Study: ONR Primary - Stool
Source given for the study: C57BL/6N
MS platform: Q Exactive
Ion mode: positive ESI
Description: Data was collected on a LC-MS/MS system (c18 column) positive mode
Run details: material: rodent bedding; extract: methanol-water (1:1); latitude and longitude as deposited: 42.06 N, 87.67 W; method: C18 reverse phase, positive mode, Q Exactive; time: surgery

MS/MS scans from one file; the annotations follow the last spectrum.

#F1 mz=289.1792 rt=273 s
71.0858 12 "C5H11+" / 95.0855 11 "C7H11+ (C11H14O3 lost)" / 105.0699 9 "C8H9+ (C10H16O3 lost)" / 119.0854 8 "C9H11+ (C9H14O3 lost)" / 131.0856 17 "C10H11+ (C8H14O3 lost)" / 141.0907 11 "C8H13O2+ (C10H12O lost)" /
145.1012 15 "C11H13+ (C7H12O3 lost)" / 151.1120 9 "C10H15O+ (C8H10O2 lost)" / 159.1169 12 "C12H15+ (C6H10O3 lost)" / 169.1011 12 "C13H13+ (C5H12O3 lost)" / 173.0960 12 "C12H13O+ (C6H12O2 lost)" / 173.1323 12 "C13H17+ (C5H8O3 lost)" /
187.1118 21 "C13H15O+ (C5H10O2 lost)" / 225.1637 24 "C17H21+ (CH2O2 + H2O lost)" / 228.1510 8 "C16H20O+•" / 243.1741 75 "C17H23O+ (CH2O2 lost)" / 271.1691 25 "C18H23O2+ (H2O lost)" / 289.1794 100 "C18H25O3+ precursor"
#F2 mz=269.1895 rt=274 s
59.0496 21 "C3H7O+" / 81.0699 4 "C6H9+ (C13H16O lost)" / 95.0855 7 "C7H11+ (C12H14O lost)" / 117.0698 6 "C9H9+ (C10H16O lost)" / 131.0855 3 "C10H11+ (C9H14O lost)" / 141.0697 5 "C11H9+ (C8H16O lost)" /
155.0855 9 "C12H11+ (C7H14O lost)" / 157.1013 4 "C12H13+ (C7H12O lost)" / 169.1010 11 "C13H13+ (C6H12O lost)" / 175.1116 15 "C12H15O+ (C7H10 lost)" / 183.1167 7 "C14H15+ (C5H10O lost)" / 189.1272 6 "C13H17O+ (C6H8 lost)" /
199.1115 4 "C14H15O+ (C5H10 lost)" / 211.1479 16 "C16H19+ (C3H6O lost)" / 213.1275 6 "C15H17O+ (C4H8 lost)" / 227.1429 7 "C16H19O+ (C3H6 lost)" / 251.1796 5 "C19H23+ (H2O lost)" / 269.1896 100 "C19H25O+ precursor"
#F3 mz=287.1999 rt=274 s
85.0649 10 "C5H9O+" / 95.0855 5 "C7H11+ (C12H16O2 lost)" / 107.0854 4 "C8H11+ (C11H16O2 lost)" / 109.1012 4 "C8H13+ (C11H14O2 lost)" / 131.0854 3 "C10H11+ (C9H16O2 lost)" / 133.1010 5 "C10H13+ (C9H14O2 lost)" /
145.1011 4 "C11H13+ (C8H14O2 lost)" / 159.1165 5 "C12H15+ (C7H12O2 lost)" / 161.0962 4 "C11H13O+ (C8H14O lost)" / 171.1167 5 "C13H15+ (C6H12O2 lost)" / 185.1324 6 "C14H17+ (C5H10O2 lost)" / 199.1478 4 "C15H19+ (C4H8O2 lost)" /
211.1484 4 "C16H19+ (C3H8O2 lost)" / 213.1273 14 "C15H17O+ (C4H10O lost)" / 241.1948 12 "C18H25+ (CH2O2 lost)" / 251.1791 6 "C19H23+ (2 H2O lost)" / 269.1896 12 "C19H25O+ (H2O lost)" / 287.2000 100 "C19H27O2+ precursor"
#F4 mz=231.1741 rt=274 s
81.0700 10 "C6H9+ (C10H14O lost)" / 83.0856 13 "C6H11+ (C10H12O lost)" / 93.0699 16 "C7H9+ (C9H14O lost)" / 95.0854 14 "C7H11+ (C9H12O lost)" / 105.0698 11 "C8H9+ (C8H14O lost)" / 107.0856 11 "C8H11+ (C8H12O lost)" /
121.1011 26 "C9H13+ (C7H10O lost)" / 123.0803 13 "C8H11O+ (C8H12 lost)" / 131.0858 12 "C10H11+ (C6H12O lost)" / 147.1167 10 "C11H15+ (C5H8O lost)" / 149.0960 11 "C10H13O+ (C6H10 lost)" / 157.1011 18 "C12H13+ (C4H10O lost)" /
161.1326 10 "C12H17+ (C4H6O lost)" / 171.1171 15 "C13H15+ (C3H8O lost)" / 173.1324 44 "C13H17+ (C3H6O lost)" / 185.1325 10 "C14H17+ (C2H6O lost)" / 213.1637 40 "C16H21+ (H2O lost)" / 231.1743 100 "C16H23O+ precursor"
#F5 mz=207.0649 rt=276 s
84.9598 14 / 91.0542 20 "C7H7+ (C4H4O4 lost)" / 93.0698 8 "C7H9+ (C4H2O4 lost)" / 105.0697 7 "C8H9+ (C3H2O4 lost)" / 119.0492 32 "C8H7O+ (C3H4O3 lost)" / 121.0648 7 "C8H9O+ (C3H2O3 lost)" /
123.0438 7 "C7H7O2+ (C4H4O2 lost)" / 136.0519 11 "C8H8O2+•" / 147.0440 31 "C9H7O2+ (C2H4O2 lost)" / 147.1166 22 / 149.0595 7 "C9H9O2+ (C2H2O2 lost)" / 151.0753 26 "C9H11O2+ (C2O2 lost)" /
161.0534 8 / 164.0466 35 "C9H8O3+•" / 174.0312 7 "C10H6O3+•" / 179.0703 44 "C10H11O3+ (CO lost)" / 192.0415 16 "C10H8O4+•" / 207.0651 100 "C11H11O4+ precursor"
#F6 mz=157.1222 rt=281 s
55.0547 50 "C4H7+ (C5H10O2 lost)" / 57.0340 8 "C3H5O+ (C6H12O lost)" / 57.0703 12 "C4H9+ (C5H8O2 lost)" / 67.0546 17 "C5H7+ (C4H10O2 lost)" / 69.0701 100 "C5H9+ (C4H8O2 lost)" / 71.0858 17 "C5H11+ (C4H6O2 lost)" /
79.0544 28 "C6H7+ (C3H10O2 lost)" / 81.0700 22 "C6H9+ (C3H8O2 lost)" / 83.0492 64 "C5H7O+ (C4H10O lost)" / 93.0699 47 "C7H9+ (C2H8O2 lost)" / 95.0854 28 "C7H11+ (C2H6O2 lost)" / 97.0648 29 "C6H9O+ (C3H8O lost)" /
97.1012 38 "C7H13+ (C2H4O2 lost)" / 115.9639 10 / 121.1011 22 "C9H13+ (2 H2O lost)" / 129.0697 11 / 139.1116 42 "C9H15O+ (H2O lost)" / 157.1220 25 "C9H17O2+ precursor"
#F7 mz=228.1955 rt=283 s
55.0547 30 "C4H7+ (C9H19NO2 lost)" / 67.0545 80 "C5H7+ (C8H19NO2 lost)" / 69.0701 22 "C5H9+ (C8H17NO2 lost)" / 81.0700 46 "C6H9+ (C7H17NO2 lost)" / 83.0857 38 "C6H11+ (C7H15NO2 lost)" / 93.0698 17 "C7H9+ (C6H17NO2 lost)" /
95.0855 78 "C7H11+ (C6H15NO2 lost)" / 97.1011 31 "C7H13+ (C6H13NO2 lost)" / 105.0334 44 / 107.0855 19 "C8H11+ (C5H15NO2 lost)" / 109.1012 100 "C8H13+ (C5H13NO2 lost)" / 111.0802 18 "C7H11O+ (C6H15NO lost)" /
119.0856 25 "C9H11+ (C4H15NO2 lost)" / 125.0963 21 "C8H13O+ (C5H13NO lost)" / 133.1008 24 "C10H13+ (C3H13NO2 lost)" / 171.1164 19 / 175.1481 39 "C13H19+ (2 H2O + NH3 lost)" / 184.0935 29
#F8 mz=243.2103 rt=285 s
81.0700 9 "C6H9+ (C12H18 lost)" / 91.0542 22 "C7H7+ (C11H20 lost)" / 95.0852 8 "C7H11+ (C11H16 lost)" / 105.0335 28 / 105.0699 10 "C8H9+ (C10H18 lost)" / 109.1010 7 "C8H13+ (C10H14 lost)" /
119.0492 7 / 119.0857 7 "C9H11+ (C9H16 lost)" / 123.0802 7 / 133.1014 7 "C10H13+ (C8H14 lost)" / 137.0599 8 / 145.1011 10 "C11H13+ (C7H14 lost)" /
159.1167 33 "C12H15+ (C6H12 lost)" / 161.1324 13 "C12H17+ (C6H10 lost)" / 173.1323 12 "C13H17+ (C5H10 lost)" / 187.1481 8 "C14H19+ (C4H8 lost)" / 197.1325 18 / 243.2107 100 "C18H27+ precursor"
#F9 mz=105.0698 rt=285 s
53.0392 9 "C4H5+ (C4H4 lost)" / 58.0656 6 / 60.9580 1 / 64.9277 1 / 65.0390 3 "C5H5+ (C3H4 lost)" / 77.0385 1 /
79.0544 26 "C6H7+ (C2H2 lost)" / 95.0490 6 / 97.0076 3 / 103.0542 17 / 105.0699 100 "C8H9+ precursor"
#F10 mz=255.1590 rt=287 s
57.0703 10 "C4H9+ (C10H14O4 lost)" / 95.0855 6 "C7H11+ (C7H12O4 lost)" / 107.0853 3 / 109.1012 23 "C8H13+ (C6H10O4 lost)" / 111.0804 3 / 125.0959 5 "C8H13O+ (C6H10O3 lost)" /
135.0801 5 "C9H11O+ (C5H12O3 lost)" / 137.0961 8 "C9H13O+ (C5H10O3 lost)" / 139.0753 13 "C8H11O2+ (C6H12O2 lost)" / 149.1325 13 "C11H17+ (C3H6O4 lost)" / 151.1480 11 "C11H19+ (C3H4O4 lost)" / 167.1429 9 "C11H19O+ (C3H4O3 lost)" /
171.1164 3 / 175.1480 3 / 191.1435 5 "C13H19O+ (CH2O2 + H2O lost)" / 193.1582 6 "C13H21O+ (CH2O3 lost)" / 195.1379 100 "C12H19O2+ (C2H4O2 lost)" / 196.1413 6
#F11 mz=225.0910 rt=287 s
68.9974 4 "C3HO2+ (C12H12 lost)" / 91.0542 8 "C7H7+ (C8H6O2 lost)" / 103.0542 3 "C8H7+ (C7H6O2 lost)" / 115.0541 23 "C9H7+ (C6H6O2 lost)" / 119.0492 2 "C8H7O+ (C7H6O lost)" / 123.0440 2 "C7H7O2+ (C8H6 lost)" /
141.0694 2 "C11H9+ (C4H4O2 lost)" / 147.0440 20 "C9H7O2+ (C6H6 lost)" / 155.0853 6 "C12H11+ (C3H2O2 lost)" / 157.1010 2 / 169.1012 3 "C13H13+ (C2O2 lost)" / 179.0854 6 "C14H11+ (CH2O2 lost)" /
182.0730 2 / 183.0802 3 "C13H11O+ (C2H2O lost)" / 193.0982 2 / 197.0960 19 "C14H13O+ (CO lost)" / 210.0675 4 "C14H10O2+•" / 225.0910 100 "C15H13O2+ precursor"
#F12 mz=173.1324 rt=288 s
67.0545 25 "C5H7+ (C8H10 lost)" / 81.0700 8 "C6H9+ (C7H8 lost)" / 91.0542 7 "C7H7+ (C6H10 lost)" / 95.0856 7 "C7H11+ (C6H6 lost)" / 105.0700 8 "C8H9+ (C5H8 lost)" / 109.1013 26 "C8H13+ (C5H4 lost)" /
117.0700 15 "C9H9+ (C4H8 lost)" / 119.0852 7 "C9H11+ (C4H6 lost)" / 122.0192 15 / 129.0695 4 "C10H9+ (C3H8 lost)" / 131.0854 54 "C10H11+ (C3H6 lost)" / 132.0034 4 /
145.0644 10 / 145.1012 34 "C11H13+ (C2H4 lost)" / 149.9401 11 / 150.0143 21 / 158.1091 8 "C12H14+•" / 173.1324 100 "C13H17+ precursor"
#F13 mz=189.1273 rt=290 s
59.0495 7 "C3H7O+ (C10H10 lost)" / 83.0854 11 "C6H11+ (C7H6O lost)" / 91.0541 18 "C7H7+ (C6H10O lost)" / 97.1010 16 "C7H13+ (C6H4O lost)" / 105.0698 19 "C8H9+ (C5H8O lost)" / 107.0853 7 "C8H11+ (C5H6O lost)" /
119.0854 18 "C9H11+ (C4H6O lost)" / 125.0959 18 "C8H13O+ (C5H4 lost)" / 129.0696 13 "C10H9+ (C3H8O lost)" / 131.0853 14 "C10H11+ (C3H6O lost)" / 133.1009 17 "C10H13+ (C3H4O lost)" / 143.0856 17 "C11H11+ (C2H6O lost)" /
145.1013 12 "C11H13+ (C2H4O lost)" / 147.0802 18 "C10H11O+ (C3H6 lost)" / 147.1169 15 "C11H15+ (C2H2O lost)" / 161.0959 19 "C11H13O+ (C2H4 lost)" / 171.1167 17 "C13H15+ (H2O lost)" / 189.1273 100 "C13H17O+ precursor"
#F14 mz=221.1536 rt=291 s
67.0545 22 "C5H7+ (C9H14O2 lost)" / 79.0543 26 "C6H7+ (C8H14O2 lost)" / 81.0700 28 "C6H9+ (C8H12O2 lost)" / 91.0543 20 "C7H7+ (C7H14O2 lost)" / 93.0698 50 "C7H9+ (C7H12O2 lost)" / 95.0854 24 "C7H11+ (C7H10O2 lost)" /
105.0699 22 "C8H9+ (C6H12O2 lost)" / 107.0854 25 "C8H11+ (C6H10O2 lost)" / 119.0855 66 "C9H11+ (C5H10O2 lost)" / 121.0646 15 "C8H9O+ (C6H12O lost)" / 121.1010 50 "C9H13+ (C5H8O2 lost)" / 133.1009 17 "C10H13+ (C4H8O2 lost)" /
161.0961 12 "C11H13O+ (C3H8O lost)" / 161.1324 54 "C12H17+ (C2H4O2 lost)" / 175.1484 39 "C13H19+ (CH2O2 lost)" / 185.1322 46 "C14H17+ (2 H2O lost)" / 203.1430 45 "C14H19O+ (H2O lost)" / 221.1534 100 "C14H21O2+ precursor"
#F15 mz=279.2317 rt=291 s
55.0547 8 "C4H7+" / 67.0545 48 "C5H7+" / 69.0701 12 "C5H9+" / 79.0544 14 "C6H7+" / 81.0700 72 "C6H9+ (C12H22O2 lost)" / 83.0857 14 "C6H11+ (C12H20O2 lost)" /
93.0698 21 "C7H9+ (C11H22O2 lost)" / 95.0855 100 "C7H11+ (C11H20O2 lost)" / 97.1014 7 "C7H13+ (C11H18O2 lost)" / 107.0855 16 "C8H11+ (C10H20O2 lost)" / 109.1011 58 "C8H13+ (C10H18O2 lost)" / 121.1010 19 "C9H13+ (C9H18O2 lost)" /
123.1167 20 "C9H15+ (C9H16O2 lost)" / 135.1167 20 "C10H15+ (C8H16O2 lost)" / 147.1166 9 "C11H15+ (C7H16O2 lost)" / 149.1325 8 "C11H17+ (C7H14O2 lost)" / 261.2212 9 "C18H29O+ (H2O lost)" / 279.2307 42 "C18H31O2+ precursor"
#F16 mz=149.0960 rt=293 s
55.0183 2 "C3H3O+ (C7H10 lost)" / 67.0546 3 "C5H7+ (C5H6O lost)" / 69.0701 1 "C5H9+ (C5H4O lost)" / 79.0543 9 "C6H7+ (C4H6O lost)" / 81.0700 7 "C6H9+ (C4H4O lost)" / 91.0543 6 "C7H7+ (C3H6O lost)" /
93.0699 18 "C7H9+ (C3H4O lost)" / 103.0540 2 "C8H7+ (C2H6O lost)" / 105.0698 8 "C8H9+ (C2H4O lost)" / 107.0493 3 "C7H7O+ (C3H6 lost)" / 107.0855 11 "C8H11+ (C2H2O lost)" / 119.0853 1 "C9H11+ (CH2O lost)" /
121.0648 6 "C8H9O+ (C2H4 lost)" / 121.1012 10 "C9H13+ (CO lost)" / 131.0854 3 "C10H11+ (H2O lost)" / 133.0647 28 "C9H9O+ (CH4 lost)" / 147.0805 4 / 149.0961 100 "C10H13O+ precursor"
#F17 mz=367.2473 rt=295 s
67.0545 46 "C5H7+" / 71.0858 60 "C5H11+" / 81.0701 44 "C6H9+" / 83.0856 32 "C6H11+" / 93.0698 45 "C7H9+" / 95.0854 46 "C7H11+" /
99.0807 37 "C6H11O+" / 105.0697 32 "C8H9+" / 107.0854 37 "C8H11+" / 109.1010 40 "C8H13+" / 133.1009 40 "C10H13+" / 151.1116 50 "C10H15O+" /
177.1273 47 "C12H17O+ (C9H18O4 lost)" / 275.2005 100 "C18H27O2+ (C3H8O3 lost)" / 281.1347 48 / 335.0903 67 / 349.1979 55 / 367.2480 59 "C21H35O5+ precursor"
#F18 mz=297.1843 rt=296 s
81.0702 5 "C6H9+" / 93.0699 7 "C7H9+" / 95.0855 6 "C7H11+" / 107.0855 5 "C8H11+ (C12H14O2 lost)" / 119.0855 4 "C9H11+ (C11H14O2 lost)" / 131.0856 7 "C10H11+ (C10H14O2 lost)" /
145.1012 53 "C11H13+ (C9H12O2 lost)" / 157.1010 6 "C12H13+ (C8H12O2 lost)" / 169.1008 4 "C13H13+ (C7H12O2 lost)" / 183.1167 4 "C14H15+ (C6H10O2 lost)" / 195.1167 20 "C15H15+ (C5H10O2 lost)" / 209.1327 10 "C16H17+ (C4H8O2 lost)" /
211.1483 5 "C16H19+ (C4H6O2 lost)" / 236.1559 18 "C18H20+•" / 237.1633 6 "C18H21+ (C2H4O2 lost)" / 251.1793 30 "C19H23+ (CH2O2 lost)" / 282.1611 14 "C19H22O2+•" / 297.1843 100 "C20H25O2+ precursor"
#F19 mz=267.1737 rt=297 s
67.0547 7 "C5H7+" / 79.0543 4 "C6H7+ (C13H16O lost)" / 81.0702 9 "C6H9+ (C13H14O lost)" / 93.0697 4 "C7H9+ (C12H14O lost)" / 95.0857 8 "C7H11+ (C12H12O lost)" / 105.0701 4 "C8H9+ (C11H14O lost)" /
183.1171 8 "C14H15+ (C5H8O lost)" / 187.1122 4 "C13H15O+ (C6H8 lost)" / 197.1325 4 "C15H17+ (C4H6O lost)" / 207.1170 10 "C16H15+ (C3H8O lost)" / 211.1123 8 "C15H15O+ (C4H8 lost)" / 224.1190 12 "C16H16O+•" /
225.0919 7 / 225.1274 40 "C16H17O+ (C3H6 lost)" / 239.1423 7 "C17H19O+ (C2H4 lost)" / 239.1802 4 "C18H23+ (CO lost)" / 249.1642 4 "C19H21+ (H2O lost)" / 267.1743 100 "C19H23O+ precursor"
#F20 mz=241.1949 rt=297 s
67.0546 7 "C5H7+ (C13H18 lost)" / 69.0702 8 "C5H9+ (C13H16 lost)" / 81.0700 11 "C6H9+ (C12H16 lost)" / 83.0858 4 "C6H11+ (C12H14 lost)" / 93.0699 9 "C7H9+ (C11H16 lost)" / 95.0856 10 "C7H11+ (C11H14 lost)" /
107.0855 5 "C8H11+ (C10H14 lost)" / 121.1010 5 "C9H13+ (C9H12 lost)" / 131.0857 10 "C10H11+ (C8H14 lost)" / 143.0856 11 "C11H11+ (C7H14 lost)" / 157.1016 15 "C12H13+ (C6H12 lost)" / 171.1167 30 "C13H15+ (C5H10 lost)" /
173.1326 10 "C13H17+ (C5H8 lost)" / 185.0963 5 / 185.1324 38 "C14H17+ (C4H8 lost)" / 199.1111 7 / 199.1472 14 "C15H19+ (C3H6 lost)" / 241.1951 100 "C18H25+ precursor"

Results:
F1 (289.1792): Ion formula C18H25O3+; adduct and structure open. Confidence 0.99.
F2 (269.1895): Ion formula C19H25O+; adduct and structure open.
F3 (287.1999): Ion formula C19H27O2+; adduct and structure open.
F4 (231.1741): Ion formula C16H23O+; adduct and structure open. Confidence 1.00.
F5 (207.0649): Ion formula C11H11O4+; adduct and structure open.
F6 (157.1222): C9H17O2+; most likely C9H16O2 as [M+H]+. No structure assigned. Class: Lactones.
Structure candidates for C9H16O2 [M+H]+, most likely first: Delta-nonalactone, CCCCC1CCCC(=O)O1 (0.23); -Nonanolactone, CCCCCC1CCC(=O)O1 (0.14); 3-Methyl-4-octanolide, CCCCC1OC(=O)CC1C (0.05); 4-Hydroxynonenal, CCCCCC(O)C=CC=O (0.03); none of these (0.55)
F7 (228.1955): Ion formula C13H26NO2+; adduct and structure open. Confidence 1.00.
F8 (243.2103): Ion formula C18H27+; adduct and structure open.
F9 (105.0698): Ion formula C8H9+; adduct and structure open. May be an in-source fragment. Confidence 1.00.
F10 (255.1590): C14H23O4+; most likely C14H22O4 as [M+H]+. No structure assigned. Confidence 0.90.
F11 (225.0910): Ion formula C15H13O2+; adduct and structure open.
F12 (173.1324): Ion formula C13H17+; adduct and structure open.
F13 (189.1273): Ion formula C13H17O+; adduct and structure open.
F14 (221.1536): Ion formula C14H21O2+; adduct and structure open.
F15 (279.2317): Ion formula C18H31O2+; adduct and structure open.
F16 (149.0960): Ion formula C10H13O+; adduct and structure open. Confidence 1.00.
F17 (367.2473): Ion formula C21H35O5+; adduct and structure open.
F18 (297.1843): Ion formula C20H25O2+; adduct and structure open. Class: Prenol lipids. Confidence 1.00.
F19 (267.1737): Ion formula C19H23O+; adduct and structure open. Confidence 1.00.
F20 (241.1949): Ion formula C18H25+; adduct and structure open. Confidence 1.00.
